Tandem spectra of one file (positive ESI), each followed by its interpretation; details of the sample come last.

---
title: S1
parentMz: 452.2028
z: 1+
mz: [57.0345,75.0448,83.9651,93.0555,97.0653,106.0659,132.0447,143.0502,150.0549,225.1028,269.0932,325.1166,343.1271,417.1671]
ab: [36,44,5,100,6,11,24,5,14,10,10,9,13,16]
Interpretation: Likely formula C21H26N2O8 ([M+NH4]+, ion C21H30N3O8+). Likely class: Benzene and substituted derivatives. RT 23.3 min. Collision energy 30.
Peak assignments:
m/z 417.1671 C21H25N2O7+ loss of H2O + NH3
m/z 343.1271 C15H21NO8+•
m/z 225.1028 C14H13N2O+
m/z 150.0549 C8H8NO2+
m/z 143.0502 C10H7O+
m/z 132.0447 C8H6NO+
m/z 106.0659 C7H8N+
m/z 97.0653 C6H9O+
m/z 93.0555 C3H9O3+
m/z 75.0448 C3H7O2+
m/z 57.0345 C3H5O+
Possible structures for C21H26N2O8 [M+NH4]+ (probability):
O=C(Nc1ccc(Cc2ccc(NC(=O)OCC(O)CO)cc2)cc1)OCC(O)CO (in silico) 0.21
O=C(Nc1ccc(Cc2ccc(NC(=O)OC(CO)CO)cc2)cc1)OC(CO)CO 0.06
none of these 0.73

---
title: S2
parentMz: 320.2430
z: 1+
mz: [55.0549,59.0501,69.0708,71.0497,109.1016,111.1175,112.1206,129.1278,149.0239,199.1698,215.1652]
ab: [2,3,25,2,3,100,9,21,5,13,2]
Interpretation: Likely formula C16H30O5 ([M+NH4]+, ion C16H34NO5+). RT 24.5 min. Collision energy 30.
Peak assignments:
m/z 199.1698 C12H23O2+ loss of C4H11NO3
m/z 129.1278 C8H17O+ loss of C8H17NO4
m/z 111.1175 C8H15+
m/z 69.0708 C5H9+

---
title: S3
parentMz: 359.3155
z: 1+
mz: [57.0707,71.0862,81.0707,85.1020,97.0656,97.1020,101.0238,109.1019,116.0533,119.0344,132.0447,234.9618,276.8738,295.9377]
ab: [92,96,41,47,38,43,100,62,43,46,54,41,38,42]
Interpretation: Composition C21H43O4+; not identified further. RT 23.3 min. Collision energy 30.
Peak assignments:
m/z 119.0344 C4H7O4+
m/z 109.1019 C8H13+
m/z 101.0238 C4H5O3+
m/z 97.1020 C7H13+
m/z 97.0656 C6H9O+
m/z 85.1020 C6H13+
m/z 81.0707 C6H9+
m/z 71.0862 C5H11+
m/z 57.0707 C4H9+

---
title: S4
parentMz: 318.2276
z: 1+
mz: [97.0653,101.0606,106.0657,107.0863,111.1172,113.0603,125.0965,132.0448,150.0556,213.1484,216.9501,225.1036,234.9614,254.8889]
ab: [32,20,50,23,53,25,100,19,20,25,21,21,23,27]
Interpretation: Composition C16H32NO5+; not identified further. RT 23.5 min. Collision energy 30.
Peak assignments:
m/z 213.1484 C12H21O3+ loss of C4H11NO2
m/z 150.0556 C8H8NO2+ loss of C8H24O3
m/z 125.0965 C8H13O+ loss of C8H19NO4
m/z 113.0603 C6H9O2+
m/z 111.1172 C8H15+
m/z 107.0863 C8H11+
m/z 101.0606 C5H9O2+
m/z 97.0653 C6H9O+

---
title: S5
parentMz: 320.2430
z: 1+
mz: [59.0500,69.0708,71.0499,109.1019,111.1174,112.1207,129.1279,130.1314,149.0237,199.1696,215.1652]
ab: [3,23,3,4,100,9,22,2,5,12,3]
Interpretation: Likely formula C16H30O5 ([M+NH4]+, ion C16H34NO5+). RT 23.1 min. Collision energy 30.
Peak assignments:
m/z 199.1696 C12H23O2+ loss of C4H11NO3
m/z 129.1279 C8H17O+ loss of C8H17NO4
m/z 111.1174 C8H15+
m/z 69.0708 C5H9+

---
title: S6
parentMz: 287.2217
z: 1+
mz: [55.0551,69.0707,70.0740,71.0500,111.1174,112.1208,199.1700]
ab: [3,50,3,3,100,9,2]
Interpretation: Level 2: 2,2,4-Trimethyl-1,3-pentadienol diisobutyrate | C16H30O4 | [M+H]+ | CC(C)C(=O)OCC(C)(C)C(OC(=O)C(C)C)C(C)C A positional isomer or stereoisomer could give the same spectrum. Compound class: Organic acids and derivatives / Carboxylic acids and derivatives. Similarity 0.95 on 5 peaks. RT 24.1 min. Collision energy 30.
Peak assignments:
m/z 111.1174 C8H15+ loss of C8H16O4
m/z 71.0500 C4H7O+
m/z 69.0707 C5H9+
m/z 55.0551 C4H7+

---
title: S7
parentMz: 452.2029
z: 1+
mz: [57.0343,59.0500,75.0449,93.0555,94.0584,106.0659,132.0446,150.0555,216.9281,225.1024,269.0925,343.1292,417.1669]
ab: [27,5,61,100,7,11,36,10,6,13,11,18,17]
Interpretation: Likely formula C21H26N2O8 ([M+NH4]+, ion C21H30N3O8+). Likely class: Benzene and substituted derivatives. RT 24.2 min. Collision energy 30.
Peak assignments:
m/z 417.1669 C21H25N2O7+ loss of H2O + NH3
m/z 343.1292 C18H19N2O5+ loss of C3H11NO3
m/z 225.1024 C14H13N2O+
m/z 150.0555 C8H8NO2+
m/z 132.0446 C8H6NO+
m/z 106.0659 C7H8N+
m/z 93.0555 C3H9O3+
m/z 75.0449 C3H7O2+
m/z 59.0500 C3H7O+
m/z 57.0343 C3H5O+
Possible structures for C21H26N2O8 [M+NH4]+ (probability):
O=C(Nc1ccc(Cc2ccc(NC(=O)OCC(O)CO)cc2)cc1)OCC(O)CO (in silico) 0.21
O=C(Nc1ccc(Cc2ccc(NC(=O)OC(CO)CO)cc2)cc1)OC(CO)CO 0.06
none of these 0.73

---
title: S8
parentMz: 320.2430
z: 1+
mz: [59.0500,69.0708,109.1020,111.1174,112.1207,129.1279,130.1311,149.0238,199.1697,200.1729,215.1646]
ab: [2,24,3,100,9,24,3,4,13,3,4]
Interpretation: Likely formula C16H30O5 ([M+NH4]+, ion C16H34NO5+). RT 23.6 min. Collision energy 30.
Peak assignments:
m/z 199.1697 C12H23O2+ loss of C4H11NO3
m/z 129.1279 C8H17O+ loss of C8H17NO4
m/z 111.1174 C8H15+
m/z 69.0708 C5H9+

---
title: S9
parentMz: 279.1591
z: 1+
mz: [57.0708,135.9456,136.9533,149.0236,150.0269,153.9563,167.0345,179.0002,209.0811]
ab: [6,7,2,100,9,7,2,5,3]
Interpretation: Likely formula C16H22O4 ([M+H]+, ion C16H23O4+). Likely class: Benzene and substituted derivatives. RT 24.2 min. Collision energy 30.
Peak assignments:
m/z 149.0236 C8H5O3+ loss of C8H18O
m/z 57.0708 C4H9+
Possible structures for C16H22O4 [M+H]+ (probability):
Dibutyl phthalate, CCCCOC(=O)c1ccccc1C(=O)OCCCC 0.30
Diisobutyl phthalate, CC(C)COC(=O)c1ccccc1C(=O)OCC(C)C 0.09
none of these 0.61

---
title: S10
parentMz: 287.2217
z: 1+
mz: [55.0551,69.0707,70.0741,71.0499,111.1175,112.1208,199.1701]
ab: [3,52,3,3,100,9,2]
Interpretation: C16H30O4, seen as [M+H]+; assigned to 2,2,4-Trimethyl-1,3-pentadienol diisobutyrate, CC(C)C(=O)OCC(C)(C)C(OC(=O)C(C)C)C(C)C. Likely class: Carboxylic acids and derivatives. RT 23.6 min. Collision energy 30.
Peak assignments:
m/z 111.1175 C8H15+ loss of C8H16O4
m/z 69.0707 C5H9+
Possible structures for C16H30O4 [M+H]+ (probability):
2,2,4-Trimethyl-1,3-pentadienol diisobutyrate, CC(C)C(=O)OCC(C)(C)C(OC(=O)C(C)C)C(C)C 0.93
none of these 0.07

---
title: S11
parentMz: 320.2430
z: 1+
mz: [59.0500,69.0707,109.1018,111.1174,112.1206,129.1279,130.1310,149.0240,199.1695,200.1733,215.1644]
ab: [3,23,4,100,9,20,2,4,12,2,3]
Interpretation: Likely formula C16H30O5 ([M+NH4]+, ion C16H34NO5+). RT 23.4 min. Collision energy 30.
Peak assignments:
m/z 199.1695 C12H23O2+ loss of C4H11NO3
m/z 129.1279 C8H17O+ loss of C8H17NO4
m/z 111.1174 C8H15+
m/z 69.0707 C5H9+

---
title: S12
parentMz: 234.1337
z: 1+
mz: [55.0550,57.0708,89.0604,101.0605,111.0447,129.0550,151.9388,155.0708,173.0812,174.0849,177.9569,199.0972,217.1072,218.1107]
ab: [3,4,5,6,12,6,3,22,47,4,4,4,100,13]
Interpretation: Composition C10H20NO5+; not identified further. RT 23.9 min. Collision energy 30.
Peak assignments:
m/z 217.1072 C10H17O5+ loss of NH3
m/z 199.0972 C10H15O4+ loss of H2O + NH3
m/z 173.0812 C8H13O4+ loss of C2H7NO
m/z 155.0708 C8H11O3+ loss of C2H9NO2
m/z 129.0550 C6H9O3+ loss of C4H11NO2
m/z 111.0447 C6H7O2+ loss of C4H13NO3
m/z 101.0605 C5H9O2+ loss of C5H11NO3
m/z 89.0604 C4H9O2+ loss of C6H11NO3

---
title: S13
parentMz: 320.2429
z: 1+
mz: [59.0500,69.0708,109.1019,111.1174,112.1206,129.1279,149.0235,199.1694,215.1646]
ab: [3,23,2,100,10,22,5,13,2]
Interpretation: Likely formula C16H30O5 ([M+NH4]+, ion C16H34NO5+). RT 23.9 min. Collision energy 30.
Peak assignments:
m/z 199.1694 C12H23O2+ loss of C4H11NO3
m/z 129.1279 C8H17O+ loss of C8H17NO4
m/z 111.1174 C8H15+
m/z 69.0708 C5H9+

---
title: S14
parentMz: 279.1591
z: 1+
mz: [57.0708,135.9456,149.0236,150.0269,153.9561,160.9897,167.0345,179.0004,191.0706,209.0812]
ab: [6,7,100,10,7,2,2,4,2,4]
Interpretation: Likely formula C16H22O4 ([M+H]+, ion C16H23O4+). RT 23.6 min. Collision energy 30.
Peak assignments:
m/z 149.0236 C8H5O3+ loss of C8H18O
m/z 57.0708 C4H9+
Possible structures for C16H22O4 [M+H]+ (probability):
Dibutyl phthalate, CCCCOC(=O)c1ccccc1C(=O)OCCCC 0.30
Diisobutyl phthalate, CC(C)COC(=O)c1ccccc1C(=O)OCC(C)C 0.09
none of these 0.61

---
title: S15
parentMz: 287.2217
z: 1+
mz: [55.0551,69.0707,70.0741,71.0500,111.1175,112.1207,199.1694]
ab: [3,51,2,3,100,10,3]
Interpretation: C16H30O4, seen as [M+H]+; assigned to 2,2,4-Trimethyl-1,3-pentadienol diisobutyrate, CC(C)C(=O)OCC(C)(C)C(OC(=O)C(C)C)C(C)C. Likely class: Carboxylic acids and derivatives. RT 23.3 min. Collision energy 30.
Peak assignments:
m/z 111.1175 C8H15+ loss of C8H16O4
m/z 69.0707 C5H9+
Possible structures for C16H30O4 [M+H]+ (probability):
2,2,4-Trimethyl-1,3-pentadienol diisobutyrate, CC(C)C(=O)OCC(C)(C)C(OC(=O)C(C)C)C(C)C 0.93
none of these 0.07

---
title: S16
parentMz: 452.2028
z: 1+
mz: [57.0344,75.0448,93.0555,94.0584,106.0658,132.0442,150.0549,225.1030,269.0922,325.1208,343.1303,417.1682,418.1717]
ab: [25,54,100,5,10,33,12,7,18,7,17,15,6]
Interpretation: Likely formula C21H26N2O8 ([M+NH4]+, ion C21H30N3O8+). Likely class: Benzene and substituted derivatives. RT 23.6 min. Collision energy 30.
Peak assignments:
m/z 343.1303 C18H19N2O5+ loss of C3H11NO3
m/z 225.1030 C14H13N2O+
m/z 150.0549 C8H8NO2+
m/z 132.0442 C8H6NO+
m/z 106.0658 C7H8N+
m/z 93.0555 C3H9O3+
m/z 75.0448 C3H7O2+
m/z 57.0344 C3H5O+
Possible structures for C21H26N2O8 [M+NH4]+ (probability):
O=C(Nc1ccc(Cc2ccc(NC(=O)OCC(O)CO)cc2)cc1)OCC(O)CO (in silico) 0.21
O=C(Nc1ccc(Cc2ccc(NC(=O)OC(CO)CO)cc2)cc1)OC(CO)CO 0.06
none of these 0.73

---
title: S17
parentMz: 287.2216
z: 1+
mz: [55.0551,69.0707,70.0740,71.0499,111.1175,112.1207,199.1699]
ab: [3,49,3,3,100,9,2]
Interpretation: C16H30O4, seen as [M+H]+; assigned to 2,2,4-Trimethyl-1,3-pentadienol diisobutyrate, CC(C)C(=O)OCC(C)(C)C(OC(=O)C(C)C)C(C)C. Likely class: Carboxylic acids and derivatives. RT 24.4 min. Collision energy 30.
Peak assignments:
m/z 111.1175 C8H15+ loss of C8H16O4
m/z 69.0707 C5H9+
Possible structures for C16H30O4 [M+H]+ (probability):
2,2,4-Trimethyl-1,3-pentadienol diisobutyrate, CC(C)C(=O)OCC(C)(C)C(OC(=O)C(C)C)C(C)C 0.93
none of these 0.07

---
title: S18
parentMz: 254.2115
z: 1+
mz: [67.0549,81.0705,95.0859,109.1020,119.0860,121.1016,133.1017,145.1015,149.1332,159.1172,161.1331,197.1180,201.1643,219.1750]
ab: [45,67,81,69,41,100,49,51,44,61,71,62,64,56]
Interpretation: Likely formula C15H24O2 ([M+NH4]+, ion C15H28NO2+). RT 24.4 min. Collision energy 30.
Peak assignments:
m/z 219.1750 C15H23O+ loss of H2O + NH3
m/z 201.1643 C15H21+ loss of 2 H2O + NH3
m/z 161.1331 C12H17+ loss of C3H11NO2
m/z 159.1172 C12H15+ loss of C3H13NO2
m/z 149.1332 C11H17+ loss of C4H11NO2
m/z 133.1017 C10H13+ loss of C5H15NO2
m/z 121.1016 C9H13+ loss of C6H15NO2
m/z 119.0860 C9H11+ loss of C6H17NO2
m/z 109.1020 C8H13+ loss of C7H15NO2
m/z 95.0859 C7H11+ loss of C8H17NO2
m/z 81.0705 C6H9+ loss of C9H19NO2
m/z 67.0549 C5H7+ loss of C10H21NO2

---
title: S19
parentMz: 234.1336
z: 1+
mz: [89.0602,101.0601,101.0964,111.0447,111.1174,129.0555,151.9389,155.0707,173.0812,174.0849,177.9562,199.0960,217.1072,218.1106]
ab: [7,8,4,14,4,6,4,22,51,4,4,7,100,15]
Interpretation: Composition C10H20NO5+; not identified further. RT 24.5 min. Collision energy 30.
Peak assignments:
m/z 217.1072 C10H17O5+ loss of NH3
m/z 173.0812 C8H13O4+ loss of C2H7NO
m/z 155.0707 C8H11O3+ loss of C2H9NO2
m/z 129.0555 C6H9O3+ loss of C4H11NO2
m/z 111.1174 C8H15+ loss of C2H5NO5
m/z 111.0447 C6H7O2+ loss of C4H13NO3
m/z 101.0601 C5H9O2+ loss of C5H11NO3
m/z 89.0602 C4H9O2+ loss of C6H11NO3

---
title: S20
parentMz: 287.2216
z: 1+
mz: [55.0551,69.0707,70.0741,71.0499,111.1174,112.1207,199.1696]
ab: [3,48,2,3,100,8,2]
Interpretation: Neutral formula C16H30O4 ([M+H]+); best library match 2,2,4-Trimethyl-1,3-pentadienol diisobutyrate, SMILES CC(C)C(=O)OCC(C)(C)C(OC(=O)C(C)C)C(C)C. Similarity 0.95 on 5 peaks. RT 23.8 min. Collision energy 30.
Peak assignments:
m/z 111.1174 C8H15+ loss of C8H16O4
m/z 71.0499 C4H7O+
m/z 69.0707 C5H9+
m/z 55.0551 C4H7+

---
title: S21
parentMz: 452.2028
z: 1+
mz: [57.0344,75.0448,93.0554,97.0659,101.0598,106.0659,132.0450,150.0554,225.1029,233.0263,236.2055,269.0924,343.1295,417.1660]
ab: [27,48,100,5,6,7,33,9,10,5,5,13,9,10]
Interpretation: Likely formula C21H26N2O8 ([M+NH4]+, ion C21H30N3O8+). Likely class: Benzene and substituted derivatives. RT 23.9 min. Collision energy 30.
Peak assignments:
m/z 417.1660 C21H25N2O7+ loss of H2O + NH3
m/z 343.1295 C18H19N2O5+ loss of C3H11NO3
m/z 225.1029 C14H13N2O+
m/z 150.0554 C8H8NO2+
m/z 132.0450 C8H6NO+
m/z 106.0659 C7H8N+
m/z 101.0598 C5H9O2+
m/z 97.0659 C6H9O+
m/z 93.0554 C3H9O3+
m/z 75.0448 C3H7O2+
m/z 57.0344 C3H5O+
Possible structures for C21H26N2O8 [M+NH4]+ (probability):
O=C(Nc1ccc(Cc2ccc(NC(=O)OCC(O)CO)cc2)cc1)OCC(O)CO (in silico) 0.21
O=C(Nc1ccc(Cc2ccc(NC(=O)OC(CO)CO)cc2)cc1)OC(CO)CO 0.06
none of these 0.73

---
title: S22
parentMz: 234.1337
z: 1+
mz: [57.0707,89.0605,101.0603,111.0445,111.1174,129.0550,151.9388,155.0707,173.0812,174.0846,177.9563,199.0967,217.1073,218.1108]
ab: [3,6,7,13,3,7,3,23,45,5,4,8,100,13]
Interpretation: Composition C10H20NO5+; not identified further. RT 23.6 min. Collision energy 30.
Peak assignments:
m/z 217.1073 C10H17O5+ loss of NH3
m/z 199.0967 C10H15O4+ loss of H2O + NH3
m/z 173.0812 C8H13O4+ loss of C2H7NO
m/z 155.0707 C8H11O3+ loss of C2H9NO2
m/z 129.0550 C6H9O3+ loss of C4H11NO2
m/z 111.0445 C6H7O2+ loss of C4H13NO3
m/z 101.0603 C5H9O2+ loss of C5H11NO3
m/z 89.0605 C4H9O2+ loss of C6H11NO3

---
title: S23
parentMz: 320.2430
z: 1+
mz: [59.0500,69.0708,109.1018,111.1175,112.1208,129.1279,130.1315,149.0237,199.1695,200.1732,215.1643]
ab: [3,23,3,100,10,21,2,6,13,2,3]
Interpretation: Likely formula C16H30O5 ([M+NH4]+, ion C16H34NO5+). RT 24.2 min. Collision energy 30.
Peak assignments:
m/z 199.1695 C12H23O2+ loss of C4H11NO3
m/z 129.1279 C8H17O+ loss of C8H17NO4
m/z 111.1175 C8H15+
m/z 69.0708 C5H9+

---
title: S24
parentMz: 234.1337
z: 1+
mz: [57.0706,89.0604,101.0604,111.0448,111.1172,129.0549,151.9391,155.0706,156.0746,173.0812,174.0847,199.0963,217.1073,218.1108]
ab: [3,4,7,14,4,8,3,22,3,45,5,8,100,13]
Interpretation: Composition C10H20NO5+; not identified further. RT 24.2 min. Collision energy 30.
Peak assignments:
m/z 217.1073 C10H17O5+ loss of NH3
m/z 199.0963 C10H15O4+ loss of H2O + NH3
m/z 173.0812 C8H13O4+ loss of C2H7NO
m/z 155.0706 C8H11O3+ loss of C2H9NO2
m/z 129.0549 C6H9O3+ loss of C4H11NO2
m/z 111.1172 C8H15+ loss of C2H5NO5
m/z 111.0448 C6H7O2+ loss of C4H13NO3
m/z 101.0604 C5H9O2+ loss of C5H11NO3
m/z 89.0604 C4H9O2+ loss of C6H11NO3

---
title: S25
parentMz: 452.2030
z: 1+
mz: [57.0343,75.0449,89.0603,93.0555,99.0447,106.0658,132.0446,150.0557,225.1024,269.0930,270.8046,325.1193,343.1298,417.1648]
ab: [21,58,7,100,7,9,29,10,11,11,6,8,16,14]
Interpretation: Likely formula C21H26N2O8 ([M+NH4]+, ion C21H30N3O8+). Likely class: Benzene and substituted derivatives. RT 24.4 min. Collision energy 30.
Peak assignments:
m/z 343.1298 C18H19N2O5+ loss of C3H11NO3
m/z 325.1193 C18H17N2O4+ loss of C3H13NO4
m/z 225.1024 C14H13N2O+
m/z 150.0557 C8H8NO2+
m/z 132.0446 C8H6NO+
m/z 106.0658 C7H8N+
m/z 99.0447 C5H7O2+
m/z 93.0555 C3H9O3+
m/z 89.0603 C4H9O2+
m/z 75.0449 C3H7O2+
m/z 57.0343 C3H5O+
Possible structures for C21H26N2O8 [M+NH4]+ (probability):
O=C(Nc1ccc(Cc2ccc(NC(=O)OCC(O)CO)cc2)cc1)OCC(O)CO (in silico) 0.21
O=C(Nc1ccc(Cc2ccc(NC(=O)OC(CO)CO)cc2)cc1)OC(CO)CO 0.06
none of these 0.73

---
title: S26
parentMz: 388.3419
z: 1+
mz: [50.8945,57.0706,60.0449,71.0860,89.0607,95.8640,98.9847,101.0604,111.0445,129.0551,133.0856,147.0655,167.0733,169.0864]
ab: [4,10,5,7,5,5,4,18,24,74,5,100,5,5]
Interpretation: Composition C22H46NO4+; not identified further. Likely class: Fatty Acyls. RT 23.6 min. Collision energy 30.
Peak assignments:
m/z 169.0864 C9H13O3+
m/z 147.0655 C6H11O4+
m/z 129.0551 C6H9O3+
m/z 111.0445 C6H7O2+
m/z 101.0604 C5H9O2+
m/z 71.0860 C5H11+
m/z 57.0706 C4H9+

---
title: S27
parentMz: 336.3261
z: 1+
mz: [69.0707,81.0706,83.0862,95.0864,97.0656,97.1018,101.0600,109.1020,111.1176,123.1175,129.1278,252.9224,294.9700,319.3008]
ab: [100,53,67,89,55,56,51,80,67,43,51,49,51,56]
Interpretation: Composition C22H42NO+; not identified further. RT 23.7 min. Collision energy 30.
Peak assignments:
m/z 319.3008 C22H39O+ loss of NH3
m/z 129.1278 C8H17O+
m/z 123.1175 C9H15+
m/z 111.1176 C8H15+
m/z 109.1020 C8H13+
m/z 97.1018 C7H13+
m/z 97.0656 C6H9O+
m/z 95.0864 C7H11+
m/z 83.0862 C6H11+
m/z 81.0706 C6H9+
m/z 69.0707 C5H9+

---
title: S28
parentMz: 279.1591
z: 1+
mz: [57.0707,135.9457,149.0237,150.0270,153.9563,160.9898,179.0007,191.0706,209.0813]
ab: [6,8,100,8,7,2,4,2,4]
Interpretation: Likely formula C16H22O4 ([M+H]+, ion C16H23O4+). Likely class: Benzene and substituted derivatives. RT 24.5 min. Collision energy 30.
Peak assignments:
m/z 149.0237 C8H5O3+ loss of C8H18O
m/z 57.0707 C4H9+
Possible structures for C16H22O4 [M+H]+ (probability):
Dibutyl phthalate, CCCCOC(=O)c1ccccc1C(=O)OCCCC 0.30
Diisobutyl phthalate, CC(C)COC(=O)c1ccccc1C(=O)OCC(C)C 0.09
none of these 0.61

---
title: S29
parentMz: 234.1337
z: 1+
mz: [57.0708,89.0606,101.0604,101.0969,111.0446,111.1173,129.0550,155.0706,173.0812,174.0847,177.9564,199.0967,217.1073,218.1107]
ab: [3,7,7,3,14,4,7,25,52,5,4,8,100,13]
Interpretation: Composition C10H20NO5+; not identified further. RT 23.3 min. Collision energy 30.
Peak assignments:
m/z 217.1073 C10H17O5+ loss of NH3
m/z 199.0967 C10H15O4+ loss of H2O + NH3
m/z 173.0812 C8H13O4+ loss of C2H7NO
m/z 155.0706 C8H11O3+ loss of C2H9NO2
m/z 129.0550 C6H9O3+ loss of C4H11NO2
m/z 111.1173 C8H15+ loss of C2H5NO5
m/z 111.0446 C6H7O2+ loss of C4H13NO3
m/z 101.0604 C5H9O2+ loss of C5H11NO3
m/z 89.0606 C4H9O2+ loss of C6H11NO3

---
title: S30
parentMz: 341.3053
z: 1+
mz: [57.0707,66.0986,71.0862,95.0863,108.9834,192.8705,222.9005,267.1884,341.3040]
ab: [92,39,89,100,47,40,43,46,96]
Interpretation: Composition C21H41O3+; not identified further. RT 23.0 min. Collision energy 30.
Peak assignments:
m/z 341.3040 C21H41O3+ (precursor)
m/z 95.0863 C7H11+
m/z 71.0862 C5H11+
m/z 57.0707 C4H9+

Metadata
Species named by the depositors: Reticulitermes speratus
Mass spectrometer: Q Exactive
Run details: tissue: Queen food; organism: Reticulitermes speratus; isolate: QF_MT552
Accession: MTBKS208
